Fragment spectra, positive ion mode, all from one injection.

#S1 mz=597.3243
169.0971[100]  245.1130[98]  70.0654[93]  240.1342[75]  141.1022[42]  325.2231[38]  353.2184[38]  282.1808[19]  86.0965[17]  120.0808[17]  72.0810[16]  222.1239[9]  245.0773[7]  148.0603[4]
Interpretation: Ion C27H45N6O9+, likely [M+H]+ of C27H44N6O9; structure open. Class: Polypeptides. Elutes at 1.8 min.
Structure candidates for C27H44N6O9 [M+H]+, most likely first: CCC(C)C(NC(=O)C(C)NC(=O)C1CCCN1C(=O)C(C)N)C(=O)N1CCCC1C(=O)NC(CCC(=O)O)C(=O)O (in silico): 10% | other: 90%
Fragment ions: 70.0654 C4H8N+ | 72.0810 C4H10N+ | 86.0965 C5H12N+ | 120.0808 C8H10N+ | 141.1022 C7H13N2O+ | 148.0603 C5H10NO4+ | 169.0971 C8H13N2O2+ | 222.1239 C11H16N3O2+ | 240.1342 C11H18N3O3+ | 245.1130 C10H17N2O5+ | 282.1808 C14H24N3O3+

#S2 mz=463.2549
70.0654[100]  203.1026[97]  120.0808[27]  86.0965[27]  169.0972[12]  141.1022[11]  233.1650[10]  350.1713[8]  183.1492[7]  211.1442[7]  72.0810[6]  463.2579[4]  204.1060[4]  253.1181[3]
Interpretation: Ion C23H35N4O6+, likely [M+H]+ of C23H34N4O6; structure open. Class: Polypeptides. Elutes at 1.8 min.
Structure candidates for C23H34N4O6 [M+H]+, most likely first: CCC(C)C(NC(=O)C(N)Cc1ccccc1)C(=O)N1CCCC1C(=O)NC(CO)C(=O)O (in silico): 7% | CC(C)CC(NC(=O)C(N)Cc1ccccc1)C(=O)N1CCCC1C(=O)NC(CO)C(=O)O (in silico): 3% | other: 90%
Fragment ions: 70.0654 C4H8N+ | 72.0810 C4H10N+ | 86.0965 C5H12N+ | 120.0808 C8H10N+ | 141.1022 C7H13N2O+ | 169.0972 C8H13N2O2+ | 183.1492 C10H19N2O+ | 203.1026 C8H15N2O4+ | 211.1442 C11H19N2O2+ | 233.1650 C14H21N2O+ | 350.1713 C17H24N3O5+ | 463.2579 precursor

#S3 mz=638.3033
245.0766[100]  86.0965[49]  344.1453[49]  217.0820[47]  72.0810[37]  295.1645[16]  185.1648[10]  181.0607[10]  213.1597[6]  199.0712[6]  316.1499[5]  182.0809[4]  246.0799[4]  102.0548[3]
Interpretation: Ion C29H44N5O11+, likely [M+H]+ of C29H43N5O11; structure open. Class: Carboxylic acids and derivatives. Elutes at 1.9 min.
Structure candidates for C29H43N5O11 [M+H]+, most likely first: CCC(C)C(NC(=O)C(NC(=O)C(CCC(=O)O)NC(=O)C(N)CC(=O)O)C(C)C)C(=O)NC(Cc1ccc(O)cc1)C(=O)O (in silico): 20% | other: 80%
Fragment ions: 72.0810 C4H10N+ | 86.0965 C5H12N+ | 181.0607 C8H9N2O3+ | 182.0809 C9H12NO3+ | 185.1648 C10H21N2O+ | 199.0712 C8H11N2O4+ | 213.1597 C11H21N2O2+ | 217.0820 C8H13N2O5+ | 245.0766 C9H13N2O6+ | 295.1645 C15H23N2O4+ | 316.1499 C13H22N3O6+

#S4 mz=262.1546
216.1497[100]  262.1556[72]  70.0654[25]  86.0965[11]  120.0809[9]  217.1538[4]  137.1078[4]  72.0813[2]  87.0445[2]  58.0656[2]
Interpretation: Ion formula C14H20N3O2+; adduct and structure open. Class: Carboxylic acids and derivatives. Elutes at 2.2 min.
Fragment ions: 70.0654 C4H8N+ | 86.0965 C5H12N+ | 120.0809 C8H10N+ | 216.1497 C13H18N3+ | 262.1556 precursor

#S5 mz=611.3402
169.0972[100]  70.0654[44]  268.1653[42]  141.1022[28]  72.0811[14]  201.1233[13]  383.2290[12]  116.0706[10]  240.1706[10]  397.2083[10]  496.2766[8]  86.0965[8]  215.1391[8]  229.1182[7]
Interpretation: Ion C28H47N6O9+, likely [M+H]+ of C28H46N6O9; structure open. Class: Polypeptides. Elutes at 1.9 min.
Fragment ions: 70.0654 C4H8N+ | 72.0811 C4H10N+ | 86.0965 C5H12N+ | 116.0706 C5H10NO2+ | 141.1022 C7H13N2O+ | 169.0972 C8H13N2O2+ | 201.1233 C9H17N2O3+ | 215.1391 C10H19N2O3+ | 229.1182 C10H17N2O4+ | 240.1706 C12H22N3O2+ | 268.1653 C13H22N3O3+ | 397.2083 C18H29N4O6+ | 496.2766 C23H38N5O7+

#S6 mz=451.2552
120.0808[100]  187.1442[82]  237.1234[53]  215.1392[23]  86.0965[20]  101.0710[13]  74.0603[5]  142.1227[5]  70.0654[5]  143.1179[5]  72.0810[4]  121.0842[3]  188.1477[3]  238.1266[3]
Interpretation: Ion formula C22H35N4O6+; adduct and structure open. Class: Polypeptides. Elutes at 2.0 min.
Fragment ions: 70.0654 C4H8N+ | 74.0603 C3H8NO+ | 86.0965 C5H12N+ | 101.0710 C4H9N2O+ | 120.0808 C8H10N+ | 142.1227 C8H16NO+ | 143.1179 C7H15N2O+ | 187.1442 C9H19N2O2+ | 215.1392 C10H19N2O3+ | 237.1234 C12H17N2O3+

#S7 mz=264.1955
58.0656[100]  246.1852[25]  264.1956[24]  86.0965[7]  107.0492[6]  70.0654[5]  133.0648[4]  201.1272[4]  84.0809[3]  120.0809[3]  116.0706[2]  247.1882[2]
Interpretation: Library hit: Desvenlafaxine; C16H25NO2; [M+H]+; CN(C)CC(c1ccc(O)cc1)C1(O)CCCCC1. Class: Organooxygen compounds. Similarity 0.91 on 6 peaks. Elutes at 1.9 min.
Fragment ions: 58.0656 C3H8N+ dimethyliminium | 107.0492 C7H7O+ | 133.0648 C9H9O+ | 201.1272 C14H17O+ | 246.1852 C16H24NO+ | 264.1956 precursor

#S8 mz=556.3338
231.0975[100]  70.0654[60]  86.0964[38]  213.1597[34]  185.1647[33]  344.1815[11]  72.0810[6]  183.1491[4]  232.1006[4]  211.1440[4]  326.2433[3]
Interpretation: Ion C26H46N5O8+, likely [M+H]+ of C26H45N5O8; structure open. Class: Polypeptides. Elutes at 2.0 min.
Fragment ions: 70.0654 C4H8N+ | 72.0810 C4H10N+ | 86.0964 C5H12N+ | 183.1491 C10H19N2O+ | 185.1647 C10H21N2O+ | 213.1597 C11H21N2O2+ | 231.0975 C9H15N2O5+ | 344.1815 C15H26N3O6+

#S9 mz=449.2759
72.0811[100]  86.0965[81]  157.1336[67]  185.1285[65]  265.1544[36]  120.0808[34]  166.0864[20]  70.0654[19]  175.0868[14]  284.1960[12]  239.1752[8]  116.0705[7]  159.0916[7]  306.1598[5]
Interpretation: Ion C23H37N4O5+, likely [M+H]+ of C23H36N4O5; structure open. Class: Polypeptides. Elutes at 2.3 min.
Fragment ions: 70.0654 C4H8N+ | 72.0811 C4H10N+ | 86.0965 C5H12N+ | 116.0705 C5H10NO2+ | 120.0808 C8H10N+ | 157.1336 C8H17N2O+ | 159.0916 C10H11N2+ | 166.0864 C9H12NO2+ | 175.0868 C10H11N2O+ | 185.1285 C9H17N2O2+ | 239.1752 C13H23N2O2+ | 265.1544 C14H21N2O3+ | 284.1960 C14H26N3O3+

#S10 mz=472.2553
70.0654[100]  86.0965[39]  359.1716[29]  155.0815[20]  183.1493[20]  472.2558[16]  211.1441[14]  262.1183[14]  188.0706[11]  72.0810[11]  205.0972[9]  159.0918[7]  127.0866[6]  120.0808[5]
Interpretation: Ion C24H34N5O5+, likely [M+H]+ of C24H33N5O5; structure open. Class: Polypeptides. Elutes at 2.2 min.
Structure candidates for C24H33N5O5 [M+H]+, most likely first: CC(C)CC(N)C(=O)N1CCCC1C(=O)NC(Cc1c[nH]c2ccccc12)C(=O)NCC(=O)O (in silico): 11% | CCC(C)C(N)C(=O)N1CCCC1C(=O)NC(Cc1c[nH]c2ccccc12)C(=O)NCC(=O)O (in silico): 4% | other: 85%
Fragment ions: 70.0654 C4H8N+ | 72.0810 C4H10N+ | 86.0965 C5H12N+ | 120.0808 C8H10N+ | 127.0866 C6H11N2O+ | 155.0815 C7H11N2O2+ | 159.0918 C10H11N2+ | 183.1493 C10H19N2O+ | 188.0706 C11H10NO2+ | 205.0972 C11H13N2O2+ | 211.1441 C11H19N2O2+ | 262.1183 C13H16N3O3+ | 359.1716 C18H23N4O4+ | 472.2558 precursor

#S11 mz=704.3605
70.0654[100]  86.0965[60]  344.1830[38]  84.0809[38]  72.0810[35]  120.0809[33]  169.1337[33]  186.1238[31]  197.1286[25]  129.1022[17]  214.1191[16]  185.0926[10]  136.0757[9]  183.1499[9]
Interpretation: Ion C33H50N7O10+, likely [M+H]+ of C33H49N7O10; structure open. Class: Carboxylic acids and derivatives. Elutes at 2.2 min.
Fragment ions: 70.0654 C4H8N+ | 72.0810 C4H10N+ | 84.0809 C5H10N+ | 86.0965 C5H12N+ | 120.0809 C8H10N+ | 129.1022 C6H13N2O+ | 136.0757 C8H10NO+ | 169.1337 C9H17N2O+ | 183.1499 C10H19N2O+ | 185.0926 C8H13N2O3+ | 186.1238 C8H16N3O2+ | 197.1286 C10H17N2O2+ | 214.1191 C9H16N3O3+

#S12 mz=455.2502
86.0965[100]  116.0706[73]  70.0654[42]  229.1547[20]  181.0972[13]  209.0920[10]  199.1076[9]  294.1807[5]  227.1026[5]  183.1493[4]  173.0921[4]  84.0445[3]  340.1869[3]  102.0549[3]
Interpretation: Ion C21H35N4O7+, likely [M+H]+ of C21H34N4O7; structure open. Class: Polypeptides. Elutes at 1.8 min.
Structure candidates for C21H34N4O7 [M+H]+, most likely first: CCC(C)C(NC(=O)C1CCCN1C(=O)C(N)CCC(=O)O)C(=O)N1CCCC1C(=O)O (in silico): 15% | other: 85%
Fragment ions: 70.0654 C4H8N+ | 86.0965 C5H12N+ | 116.0706 C5H10NO2+ | 181.0972 C9H13N2O2+ | 183.1493 C10H19N2O+ | 199.1076 C9H15N2O3+ | 209.0920 C10H13N2O3+ | 227.1026 C10H15N2O4+ | 229.1547 C11H21N2O3+ | 294.1807 C15H24N3O3+

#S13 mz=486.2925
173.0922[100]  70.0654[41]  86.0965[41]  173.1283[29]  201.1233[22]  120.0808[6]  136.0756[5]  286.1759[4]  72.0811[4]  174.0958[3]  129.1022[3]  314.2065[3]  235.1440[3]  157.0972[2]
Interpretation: Ion C22H40N5O7+, likely [M+H]+ of C22H39N5O7; structure open. Class: Polypeptides. Elutes at 2.1 min.
Structure candidates for C22H39N5O7 [M+H]+, most likely first: CC(C)CC(N)C(=O)NC(CC(C)C)C(=O)NC(CO)C(=O)N1CCCC1C(=O)NCC(=O)O (in silico): 7% | CCC(C)C(NC(=O)C(N)CC(C)C)C(=O)NC(CO)C(=O)N1CCCC1C(=O)NCC(=O)O (in silico): 3% | other: 90%
Fragment ions: 70.0654 C4H8N+ | 86.0965 C5H12N+ | 120.0808 C8H10N+ | 136.0756 C8H10NO+ | 173.0922 C7H13N2O3+ | 173.1283 C8H17N2O2+ | 201.1233 C9H17N2O3+ | 286.1759 C13H24N3O4+

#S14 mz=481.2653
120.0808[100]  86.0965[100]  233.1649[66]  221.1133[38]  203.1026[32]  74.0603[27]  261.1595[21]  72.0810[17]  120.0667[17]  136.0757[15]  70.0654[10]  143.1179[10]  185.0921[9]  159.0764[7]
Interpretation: Ion C23H37N4O7+, likely [M+H]+ of C23H36N4O7; structure open. Class: Polypeptides. Elutes at 1.8 min.
Structure candidates for C23H36N4O7 [M+H]+, most likely first: CCC(C)C(NC(=O)C(N)Cc1ccccc1)C(=O)NC(C(=O)NC(C(=O)O)C(C)O)C(C)O (in silico): 13% | other: 87%
Fragment ions: 70.0654 C4H8N+ | 72.0810 C4H10N+ | 74.0603 C3H8NO+ | 86.0965 C5H12N+ | 120.0808 C8H10N+ | 136.0757 C8H10NO+ | 143.1179 C7H15N2O+ | 159.0764 C6H11N2O3+ | 185.0921 C8H13N2O3+ | 203.1026 C8H15N2O4+ | 221.1133 C8H17N2O5+ | 233.1649 C14H21N2O+ | 261.1595 C15H21N2O2+

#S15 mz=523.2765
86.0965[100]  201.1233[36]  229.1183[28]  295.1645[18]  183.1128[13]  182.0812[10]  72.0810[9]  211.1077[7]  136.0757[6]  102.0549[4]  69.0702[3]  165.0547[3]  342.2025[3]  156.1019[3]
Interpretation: Ion C25H39N4O8+, likely [M+H]+ of C25H38N4O8; structure open. Class: Polypeptides. Elutes at 1.9 min.
Structure candidates for C25H38N4O8 [M+H]+, most likely first: CCC(C)C(NC(=O)C(NC(=O)C(N)CCC(=O)O)C(C)C)C(=O)NC(Cc1ccc(O)cc1)C(=O)O (in silico): 14% | CC(C)CC(NC(=O)C(NC(=O)C(N)CCC(=O)O)C(C)C)C(=O)NC(Cc1ccc(O)cc1)C(=O)O (in silico): 3% | other: 83%
Fragment ions: 72.0810 C4H10N+ | 86.0965 C5H12N+ | 136.0757 C8H10NO+ | 182.0812 C9H12NO3+ | 183.1128 C9H15N2O2+ | 201.1233 C9H17N2O3+ | 211.1077 C10H15N2O3+ | 229.1183 C10H17N2O4+ | 295.1645 C15H23N2O4+

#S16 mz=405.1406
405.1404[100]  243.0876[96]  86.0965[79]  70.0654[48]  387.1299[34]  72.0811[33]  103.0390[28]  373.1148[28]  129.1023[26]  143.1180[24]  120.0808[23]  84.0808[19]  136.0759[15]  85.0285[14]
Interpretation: Ion C18H21N4O7+, likely [M+H]+ of C18H20N4O7; structure open. Class: Pteridines and derivatives. Elutes at 2.0 min.
Structure candidates for C18H20N4O7 [M+H]+, most likely first: Cc1cc2nc3c(=O)[nH]c(=O)nc-3n(CC(O)C(O)C(O)C(O)C=O)c2cc1C: 26% | COC(=O)C(O)C(O)C(O)Cn1c2nc(=O)[nH]c(=O)c-2nc2cc(C)c(C)cc21 (in silico): 3% | other: 71%
Fragment ions: 70.0654 C4H8N+ | 72.0811 C4H10N+ | 84.0808 C5H10N+ | 85.0285 C4H5O2+ | 86.0965 C5H12N+ | 103.0390 C4H7O3+ | 120.0808 C8H10N+ | 129.1023 C6H13N2O+ | 136.0759 C8H10NO+ | 143.1180 C7H15N2O+ | 243.0876 C12H11N4O2+ | 373.1148 C17H17N4O6+ | 387.1299 C18H19N4O6+ | 405.1404 precursor

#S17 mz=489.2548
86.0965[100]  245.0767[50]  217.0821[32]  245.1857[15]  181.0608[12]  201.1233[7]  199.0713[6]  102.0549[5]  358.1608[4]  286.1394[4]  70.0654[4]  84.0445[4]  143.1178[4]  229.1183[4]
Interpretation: Ion C21H37N4O9+, likely [M+H]+ of C21H36N4O9; structure open. Class: Polypeptides. Elutes at 2.0 min.
Fragment ions: 70.0654 C4H8N+ | 84.0445 C4H6NO+ | 86.0965 C5H12N+ | 102.0549 C4H8NO2+ | 181.0608 C8H9N2O3+ | 199.0713 C8H11N2O4+ | 201.1233 C9H17N2O3+ | 217.0821 C8H13N2O5+ | 245.0767 C9H13N2O6+ | 245.1857 C12H25N2O3+ | 286.1394 C12H20N3O5+ | 358.1608 C15H24N3O7+

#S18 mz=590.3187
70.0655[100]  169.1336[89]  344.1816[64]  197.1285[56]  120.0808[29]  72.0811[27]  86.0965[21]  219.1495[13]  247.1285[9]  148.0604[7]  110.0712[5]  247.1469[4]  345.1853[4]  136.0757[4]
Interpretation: Ion C29H44N5O8+, likely [M+H]+ of C29H43N5O8; structure open. Class: Polypeptides. Elutes at 2.0 min.
Structure candidates for C29H43N5O8 [M+H]+, most likely first: CC(C)C(N)C(=O)NC(Cc1ccccc1)C(=O)N1CCCC1C(=O)NC(C(=O)NC(CCC(=O)O)C(=O)O)C(C)C (in silico): 22% | other: 78%
Fragment ions: 70.0655 C4H8N+ | 72.0811 C4H10N+ | 86.0965 C5H12N+ | 110.0712 C5H8N3+ | 120.0808 C8H10N+ | 148.0604 C5H10NO4+ | 169.1336 C9H17N2O+ | 197.1285 C10H17N2O2+ | 219.1495 C13H19N2O+ | 247.1285 C10H19N2O5+ | 344.1816 C15H26N3O6+

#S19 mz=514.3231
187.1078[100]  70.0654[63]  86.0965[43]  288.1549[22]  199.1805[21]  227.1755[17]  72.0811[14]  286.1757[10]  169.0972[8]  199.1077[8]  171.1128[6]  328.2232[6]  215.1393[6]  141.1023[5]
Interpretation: Ion C24H44N5O7+, likely [M+H]+ of C24H43N5O7; structure open. Class: Polypeptides. Elutes at 1.8 min.
Fragment ions: 70.0654 C4H8N+ | 72.0811 C4H10N+ | 86.0965 C5H12N+ | 141.1023 C7H13N2O+ | 169.0972 C8H13N2O2+ | 171.1128 C8H15N2O2+ | 187.1078 C8H15N2O3+ | 199.1077 C9H15N2O3+ | 199.1805 C11H23N2O+ | 215.1393 C10H19N2O3+ | 227.1755 C12H23N2O2+ | 286.1757 C13H24N3O4+ | 288.1549 C12H22N3O5+ | 328.2232 C16H30N3O4+

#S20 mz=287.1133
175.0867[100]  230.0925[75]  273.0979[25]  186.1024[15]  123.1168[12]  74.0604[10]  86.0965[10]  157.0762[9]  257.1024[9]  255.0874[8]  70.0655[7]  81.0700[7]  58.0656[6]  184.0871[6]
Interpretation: Ion C14H15N4O3+, likely [M+H]+ of C14H14N4O3; structure open. Class: Pteridines and derivatives. Elutes at 2.3 min.
Structure candidates for C14H14N4O3 [M+H]+, most likely first: 10-(methoxymethyl)-7,8-dimethylbenzo[g]pteridine-2,4-dione, COCn1c2nc(=O)[nH]c(=O)c-2nc2cc(C)c(C)cc21: 32% | 10-(2-hydroxyethyl)-7,8-dimethylbenzo[g]pteridine-2,4-dione, Cc1cc2nc3c(=O)[nH]c(=O)nc-3n(CCO)c2cc1C: 8% | COCn1c(=O)nc(O)c2nc3cc(C)c(C)cc3nc21 (in silico): 4% | Cc1cc2c(cc1C)[n+]([O-])c1c(=O)n(C)c(=O)nc-1n2C: 3% | other: 53%
Fragment ions: 58.0656 C3H8N+ | 70.0655 C4H8N+ | 74.0604 C3H8NO+ | 81.0700 C6H9+ | 157.0762 C10H9N2+ | 175.0867 C10H11N2O+ | 184.0871 C11H10N3+ | 186.1024 C11H12N3+ | 230.0925 C12H12N3O2+ | 255.0874 C13H11N4O2+ | 257.1024 C13H13N4O2+ | 273.0979 C13H13N4O3+

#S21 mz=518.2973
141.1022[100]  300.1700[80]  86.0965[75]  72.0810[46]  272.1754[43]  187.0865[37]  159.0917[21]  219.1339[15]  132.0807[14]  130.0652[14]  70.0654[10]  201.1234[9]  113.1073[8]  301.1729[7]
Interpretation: Ion C26H40N5O6+, likely [M+H]+ of C26H39N5O6; structure open. Class: Polypeptides. Elutes at 2.2 min.
Fragment ions: 70.0654 C4H8N+ | 72.0810 C4H10N+ | 86.0965 C5H12N+ | 113.1073 C6H13N2+ | 130.0652 C9H8N+ | 132.0807 C9H10N+ | 141.1022 C7H13N2O+ | 159.0917 C10H11N2+ | 187.0865 C11H11N2O+ | 201.1234 C9H17N2O3+ | 219.1339 C9H19N2O4+ | 272.1754 C16H22N3O+ | 300.1700 C17H22N3O2+

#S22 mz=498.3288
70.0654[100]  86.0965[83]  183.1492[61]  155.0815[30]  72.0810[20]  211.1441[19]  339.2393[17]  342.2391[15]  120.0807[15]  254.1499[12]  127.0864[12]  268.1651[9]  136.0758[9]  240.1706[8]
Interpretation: Ion C24H44N5O6+, likely [M+H]+ of C24H43N5O6; structure open. Class: Polypeptides. Elutes at 2.2 min.
Fragment ions: 70.0654 C4H8N+ | 72.0810 C4H10N+ | 86.0965 C5H12N+ | 120.0807 C8H10N+ | 127.0864 C6H11N2O+ | 136.0758 C8H10NO+ | 155.0815 C7H11N2O2+ | 183.1492 C10H19N2O+ | 211.1441 C11H19N2O2+ | 240.1706 C12H22N3O2+ | 254.1499 C12H20N3O3+ | 268.1651 C13H22N3O3+ | 339.2393 C17H31N4O3+ | 342.2391 C17H32N3O4+

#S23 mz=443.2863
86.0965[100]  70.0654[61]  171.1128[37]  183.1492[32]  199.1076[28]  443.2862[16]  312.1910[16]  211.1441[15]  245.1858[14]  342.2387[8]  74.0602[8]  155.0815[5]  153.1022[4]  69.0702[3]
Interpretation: Ion C21H39N4O6+, likely [M+H]+ of C21H38N4O6; structure open. Class: Polypeptides. Elutes at 2.0 min.
Fragment ions: 70.0654 C4H8N+ | 74.0602 C3H8NO+ | 86.0965 C5H12N+ | 155.0815 C7H11N2O2+ | 171.1128 C8H15N2O2+ | 183.1492 C10H19N2O+ | 199.1076 C9H15N2O3+ | 211.1441 C11H19N2O2+ | 245.1858 C12H25N2O3+ | 312.1910 C15H26N3O4+ | 342.2387 C17H32N3O4+ | 443.2862 precursor

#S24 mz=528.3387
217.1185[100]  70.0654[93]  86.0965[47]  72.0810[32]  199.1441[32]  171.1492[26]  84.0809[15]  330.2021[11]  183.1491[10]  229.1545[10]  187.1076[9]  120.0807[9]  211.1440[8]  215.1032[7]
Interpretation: Ion C25H46N5O7+, likely [M+H]+ of C25H45N5O7; structure open. Class: Polypeptides. Elutes at 2.0 min.
Fragment ions: 70.0654 C4H8N+ | 72.0810 C4H10N+ | 84.0809 C5H10N+ | 86.0965 C5H12N+ | 120.0807 C8H10N+ | 171.1492 C9H19N2O+ | 183.1491 C10H19N2O+ | 187.1076 C8H15N2O3+ | 199.1441 C10H19N2O2+ | 211.1440 C11H19N2O2+ | 215.1032 C9H15N2O4+ | 217.1185 C9H17N2O4+ | 229.1545 C11H21N2O3+ | 330.2021 C15H28N3O5+

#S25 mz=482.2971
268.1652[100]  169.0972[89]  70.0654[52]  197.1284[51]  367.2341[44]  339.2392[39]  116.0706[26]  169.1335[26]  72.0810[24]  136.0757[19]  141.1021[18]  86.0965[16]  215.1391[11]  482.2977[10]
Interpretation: Ion C23H40N5O6+, likely [M+H]+ of C23H39N5O6; structure open. Class: Polypeptides. Elutes at 1.9 min.
Structure candidates for C23H39N5O6 [M+H]+, most likely first: CC(NC(=O)C1CCCN1C(=O)C(N)C(C)C)C(=O)NC(C(=O)N1CCCC1C(=O)O)C(C)C (in silico): 11% | other: 89%
Fragment ions: 70.0654 C4H8N+ | 72.0810 C4H10N+ | 86.0965 C5H12N+ | 116.0706 C5H10NO2+ | 136.0757 C8H10NO+ | 141.1021 C7H13N2O+ | 169.0972 C8H13N2O2+ | 169.1335 C9H17N2O+ | 197.1284 C10H17N2O2+ | 215.1391 C10H19N2O3+ | 268.1652 C13H22N3O3+ | 339.2392 C17H31N4O3+ | 367.2341 C18H31N4O4+ | 482.2977 precursor

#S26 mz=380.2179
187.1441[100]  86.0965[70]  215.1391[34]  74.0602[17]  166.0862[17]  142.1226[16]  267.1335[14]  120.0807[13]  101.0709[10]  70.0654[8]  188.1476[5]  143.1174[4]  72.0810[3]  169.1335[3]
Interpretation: Ion C19H30N3O5+, likely [M+H]+ of C19H29N3O5; structure open. Class: Polypeptides. Elutes at 2.1 min.
Structure candidates for C19H29N3O5 [M+H]+, most likely first: Thr-Ile-Phe, CCC(C)C(NC(=O)C(N)C(C)O)C(=O)NC(Cc1ccccc1)C(=O)O: 44% | Thr-Leu-Phe, CC(C)CC(NC(=O)C(N)C(C)O)C(=O)NC(Cc1ccccc1)C(=O)O: 7% | other: 49%
Fragment ions: 70.0654 C4H8N+ | 74.0602 C3H8NO+ | 86.0965 C5H12N+ | 101.0709 C4H9N2O+ | 120.0807 C8H10N+ | 142.1226 C8H16NO+ | 166.0862 C9H12NO2+ | 187.1441 C9H19N2O2+ | 215.1391 C10H19N2O3+ | 267.1335 C13H19N2O4+

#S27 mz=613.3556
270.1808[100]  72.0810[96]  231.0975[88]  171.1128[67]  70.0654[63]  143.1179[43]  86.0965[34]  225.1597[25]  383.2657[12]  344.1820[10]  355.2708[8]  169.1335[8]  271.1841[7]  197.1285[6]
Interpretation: Ion C28H49N6O9+, likely [M+H]+ of C28H48N6O9; structure open. Elutes at 2.1 min.
Fragment ions: 70.0654 C4H8N+ | 72.0810 C4H10N+ | 86.0965 C5H12N+ | 143.1179 C7H15N2O+ | 169.1335 C9H17N2O+ | 171.1128 C8H15N2O2+ | 197.1285 C10H17N2O2+ | 225.1597 C12H21N2O2+ | 231.0975 C9H15N2O5+ | 270.1808 C13H24N3O3+ | 344.1820 C15H26N3O6+ | 355.2708 C18H35N4O3+

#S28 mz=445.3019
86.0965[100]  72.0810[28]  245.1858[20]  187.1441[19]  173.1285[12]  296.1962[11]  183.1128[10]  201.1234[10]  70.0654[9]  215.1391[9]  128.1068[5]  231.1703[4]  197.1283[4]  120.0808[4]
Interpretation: Ion C21H41N4O6+, likely [M+H]+ of C21H40N4O6; structure open. Elutes at 2.2 min.
Fragment ions: 70.0654 C4H8N+ | 72.0810 C4H10N+ | 86.0965 C5H12N+ | 128.1068 C7H14NO+ | 173.1285 C8H17N2O2+ | 183.1128 C9H15N2O2+ | 187.1441 C9H19N2O2+ | 201.1234 C9H17N2O3+ | 215.1391 C10H19N2O3+ | 231.1703 C11H23N2O3+ | 245.1858 C12H25N2O3+ | 296.1962 C15H26N3O3+

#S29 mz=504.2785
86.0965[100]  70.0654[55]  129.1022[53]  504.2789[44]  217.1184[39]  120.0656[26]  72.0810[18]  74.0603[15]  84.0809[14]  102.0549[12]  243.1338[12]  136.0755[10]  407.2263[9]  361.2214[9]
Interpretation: Ion C23H39N5NaO6+, likely [M+Na]+ of C23H39N5O6; structure open. Class: Polypeptides. This ion alone may not settle the call. Elutes at 1.8 min.
Fragment ions: 70.0654 C4H8N+ | 72.0810 C4H10N+ | 74.0603 C3H8NO+ | 84.0809 C5H10N+ | 86.0965 C5H12N+ | 102.0549 C4H8NO2+ | 120.0656 C4H10NO3+ | 129.1022 C6H13N2O+ | 136.0755 C8H10NO+ | 217.1184 C9H17N2O4+ | 243.1338 C11H19N2O4+ | 361.2214 C17H30N4NaO3+ | 407.2263 C18H32N4NaO5+ | 504.2789 precursor

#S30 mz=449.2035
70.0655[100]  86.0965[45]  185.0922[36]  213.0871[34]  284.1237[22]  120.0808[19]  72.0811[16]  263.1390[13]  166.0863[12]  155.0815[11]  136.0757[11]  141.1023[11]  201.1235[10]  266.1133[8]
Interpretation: Ion C21H29N4O7+, likely [M+H]+ of C21H28N4O7; structure open. Class: Polypeptides. Elutes at 1.8 min.
Structure candidates for C21H28N4O7 [M+H]+, most likely first: CC(NC(=O)C1CCCN1C(=O)C(N)CC(=O)O)C(=O)NC(Cc1ccccc1)C(=O)O (in silico): 18% | other: 82%
Fragment ions: 70.0655 C4H8N+ | 72.0811 C4H10N+ | 86.0965 C5H12N+ | 120.0808 C8H10N+ | 136.0757 C8H10NO+ | 141.1023 C7H13N2O+ | 155.0815 C7H11N2O2+ | 166.0863 C9H12NO2+ | 185.0922 C8H13N2O3+ | 201.1235 C9H17N2O3+ | 213.0871 C9H13N2O4+ | 263.1390 C14H19N2O3+ | 266.1133 C12H16N3O4+ | 284.1237 C12H18N3O5+

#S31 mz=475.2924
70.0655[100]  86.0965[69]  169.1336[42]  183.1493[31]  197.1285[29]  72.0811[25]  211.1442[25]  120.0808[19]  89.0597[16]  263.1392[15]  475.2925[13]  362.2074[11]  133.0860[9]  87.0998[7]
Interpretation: Ion C25H39N4O5+, likely [M+H]+ of C25H38N4O5; structure open. Class: Polypeptides. Elutes at 2.3 min.
Structure candidates for C25H38N4O5 [M+H]+, most likely first: CC(C)CC(NC(=O)C1CCCN1C(=O)C(N)C(C)C)C(=O)NC(Cc1ccccc1)C(=O)O (in silico): 9% | CCC(C)C(NC(=O)C1CCCN1C(=O)C(N)C(C)C)C(=O)NC(Cc1ccccc1)C(=O)O (in silico): 4% | other: 87%
Fragment ions: 70.0655 C4H8N+ | 72.0811 C4H10N+ | 86.0965 C5H12N+ | 120.0808 C8H10N+ | 169.1336 C9H17N2O+ | 183.1493 C10H19N2O+ | 197.1285 C10H17N2O2+ | 211.1442 C11H19N2O2+ | 263.1392 C14H19N2O3+ | 362.2074 C19H28N3O4+ | 475.2925 precursor

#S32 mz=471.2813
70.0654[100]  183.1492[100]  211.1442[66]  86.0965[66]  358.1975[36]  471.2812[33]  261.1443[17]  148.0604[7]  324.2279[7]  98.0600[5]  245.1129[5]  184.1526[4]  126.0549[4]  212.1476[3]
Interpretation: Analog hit: diprotin A | CCC(C)C(N)C(=O)N1CCCC1C(=O)NC(C(=O)O)C(C)CC | [M+H]+ | delta +129.0426 | +C5H7NO3. Likely C22H38N4O7, observed as [M+H]+. Reads as a glutamyl residue added. The scaffold is a hypothesis. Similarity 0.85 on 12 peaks. Elutes at 1.8 min.
Fragment ions: 70.0654 C4H8N+ | 86.0965 C5H12N+ | 98.0600 C5H8NO+ | 126.0549 C6H8NO2+ | 183.1492 C10H19N2O+ | 211.1442 C11H19N2O2+ | 245.1129 C10H17N2O5+ | 261.1443 C11H21N2O5+ | 358.1975 C16H28N3O6+ | 471.2812 precursor

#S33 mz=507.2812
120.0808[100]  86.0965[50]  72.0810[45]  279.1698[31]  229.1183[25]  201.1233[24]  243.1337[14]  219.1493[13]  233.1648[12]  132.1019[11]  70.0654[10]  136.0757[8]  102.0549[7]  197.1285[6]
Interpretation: Ion C25H39N4O7+, likely [M+H]+ of C25H38N4O7; structure open. Class: Polypeptides. Elutes at 2.3 min.
Fragment ions: 70.0654 C4H8N+ | 72.0810 C4H10N+ | 86.0965 C5H12N+ | 102.0549 C4H8NO2+ | 120.0808 C8H10N+ | 132.1019 C6H14NO2+ | 136.0757 C8H10NO+ | 197.1285 C10H17N2O2+ | 201.1233 C9H17N2O3+ | 219.1493 C13H19N2O+ | 229.1183 C10H17N2O4+ | 233.1648 C14H21N2O+ | 243.1337 C11H19N2O4+ | 279.1698 C15H23N2O3+

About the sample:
Source given for the study: environmental samples
MS platform: Q Exactive
Preparation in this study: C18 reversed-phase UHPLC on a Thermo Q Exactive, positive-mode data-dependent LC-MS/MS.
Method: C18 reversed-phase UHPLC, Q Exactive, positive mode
Study: EMP 500 Metabolomics
Tags: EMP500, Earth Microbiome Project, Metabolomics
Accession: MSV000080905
